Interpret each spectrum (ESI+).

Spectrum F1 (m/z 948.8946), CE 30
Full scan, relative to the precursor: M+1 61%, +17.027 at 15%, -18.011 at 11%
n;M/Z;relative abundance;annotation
1;931.7688;35;
2;873.8422;34;
3;714.0236;43;
4;675.6285;46;C44H83O4+
5;647.6022;42;
6;565.5168;96;C36H69O4+
7;537.4805;36;
8;375.7633;30;
9;370.6754;32;
10;338.8175;29;
11;229.9483;29;
12;109.1011;31;C8H13+
13;97.1009;54;C7H13+
14;95.0853;90;C7H11+
15;92.0115;91;
16;88.1118;100;
17;88.0380;28;
18;85.1009;44;C6H13+
19;83.0855;52;C6H11+
20;81.0696;38;C6H9+
21;71.0855;51;C5H11+
22;69.0698;39;C5H9+
-> Ion formula C60H118NO6+; adduct and structure open. Class: Glycerolipids. (p = 0.99). tR 28.9 min.

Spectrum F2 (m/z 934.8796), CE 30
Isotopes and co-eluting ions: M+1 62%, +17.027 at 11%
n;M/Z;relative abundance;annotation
1;663.6249;75;C43H83O4+
2;661.6043;35;
3;549.4892;74;
4;444.4587;27;
5;431.8474;30;
6;152.8602;21;
7;121.1007;36;C9H13+
8;109.1008;50;C8H13+
9;102.1275;60;
10;97.1013;36;C7H13+
11;95.0853;100;C7H11+
12;92.0083;31;
13;88.1114;40;
14;85.1010;44;C6H13+
15;83.0855;26;C6H11+
16;81.0698;59;C6H9+
17;74.0964;24;
18;71.0854;30;C5H11+
-> Ion formula C59H116NO6+; adduct and structure open. Class: Glycerolipids. (p = 1.00). tR 28.9 min.

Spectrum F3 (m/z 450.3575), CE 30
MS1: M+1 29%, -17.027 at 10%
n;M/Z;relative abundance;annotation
1;149.0231;12;C8H5O3+
2;92.0085;5;
3;60.0809;100;C3H10N+
-> Ion formula C27H48NO4+; adduct and structure open. (p = 0.97). tR 28.9 min.

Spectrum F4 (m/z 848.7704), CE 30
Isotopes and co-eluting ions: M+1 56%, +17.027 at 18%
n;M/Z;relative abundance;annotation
1;577.5147;98;
2;575.4951;65;
3;549.4901;88;
4;424.4105;48;
5;356.1776;51;
6;225.0426;48;
7;159.9964;40;
8;121.1006;61;C9H13+
9;109.1005;49;C8H13+
10;97.1010;59;C7H13+
11;95.0852;100;C7H11+
12;92.0116;38;
13;83.0854;88;C6H11+
14;81.0695;76;C6H9+
15;73.9937;37;
16;71.0859;43;C5H11+
17;69.0698;66;C5H9+
-> Best ion formula, uncertain: C53H102NO6+. tR 28.9 min.

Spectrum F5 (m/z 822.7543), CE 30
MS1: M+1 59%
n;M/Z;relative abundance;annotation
1;819.6609;26;
2;695.7269;30;C46H95O3+
3;551.4998;34;
4;549.4900;100;
5;523.4743;24;
6;375.2271;22;
7;355.1953;24;
8;123.1159;30;C9H15+
9;121.1009;30;C9H13+
10;109.1008;32;C8H13+
11;106.9941;18;
12;97.1010;23;C7H13+
13;95.0852;47;C7H11+
14;85.1010;29;C6H13+
15;83.0855;25;C6H11+
16;81.0698;35;C6H9+
17;71.0854;53;C5H11+
18;69.0697;18;C5H9+
19;67.0543;22;C5H7+
20;57.0700;48;C4H9+
21;57.0432;16;
-> Level 3: TG 48:1 | C51H96O6 | [M+NH4]+. Only the total of carbons and double bonds is known. tR 29.0 min.

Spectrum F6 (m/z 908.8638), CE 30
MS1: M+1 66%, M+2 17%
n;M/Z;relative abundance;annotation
1;663.6246;33;
2;649.6072;27;
3;635.5910;83;
4;607.5637;27;C39H75O4+
5;579.5270;25;
6;551.4994;39;
7;523.4682;52;
8;479.7458;21;
9;458.5148;21;
10;303.3768;21;
11;277.8173;20;
12;258.0641;19;
13;211.8164;19;
14;193.9125;21;
15;111.1170;22;C8H15+
16;109.1009;39;C8H13+
17;97.1009;37;C7H13+
18;95.0853;70;C7H11+
19;85.1007;63;C6H13+
20;83.0854;43;C6H11+
21;81.0701;26;C6H9+
22;74.0963;100;
23;71.0854;59;C5H11+
24;69.0697;16;C5H9+
-> Ion formula C57H114NO6+; adduct and structure open. Class: Glycerolipids. (p = 1.00). tR 29.0 min.

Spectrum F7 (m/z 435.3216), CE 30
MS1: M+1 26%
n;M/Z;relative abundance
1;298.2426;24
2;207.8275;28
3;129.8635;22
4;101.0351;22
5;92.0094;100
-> Not annotated. tR 29.0 min.

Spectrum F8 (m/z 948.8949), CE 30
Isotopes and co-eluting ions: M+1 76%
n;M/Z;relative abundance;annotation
1;689.6395;40;
2;675.6208;87;
3;661.6041;81;
4;647.5866;52;
5;621.2272;31;
6;565.5168;100;C36H69O4+
7;537.4853;50;C34H65O4+
8;355.3704;34;
9;310.1488;28;
10;287.9498;26;
11;271.7738;30;
12;163.0546;24;C13H7+
13;159.8475;28;
14;123.1165;43;C9H15+
15;109.1006;79;C8H13+
16;103.0003;23;
17;97.1014;50;C7H13+
18;95.0853;94;C7H11+
19;92.0096;36;
20;88.1121;31;
21;85.1009;65;C6H13+
22;83.0855;88;C6H11+
23;81.0697;82;C6H9+
24;71.0854;84;C5H11+
25;69.0697;64;C5H9+
26;67.0543;58;C5H7+
-> Ion formula C60H118NO6+; adduct and structure open. Class: Glycerolipids. (p = 0.99). tR 29.0 min.

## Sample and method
Organism: Mus musculus
Acquired on: Thermo Q Exactive Orbitrap
Preparation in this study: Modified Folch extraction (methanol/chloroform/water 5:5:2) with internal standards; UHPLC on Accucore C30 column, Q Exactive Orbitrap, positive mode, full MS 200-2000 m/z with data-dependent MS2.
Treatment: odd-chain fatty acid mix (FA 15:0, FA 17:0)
Strain: 3T3-L1
Material: differentiated adipocytes (cultured cells)
Time: 96 h
Genotype: wild type
Dose: 100 uM
Title: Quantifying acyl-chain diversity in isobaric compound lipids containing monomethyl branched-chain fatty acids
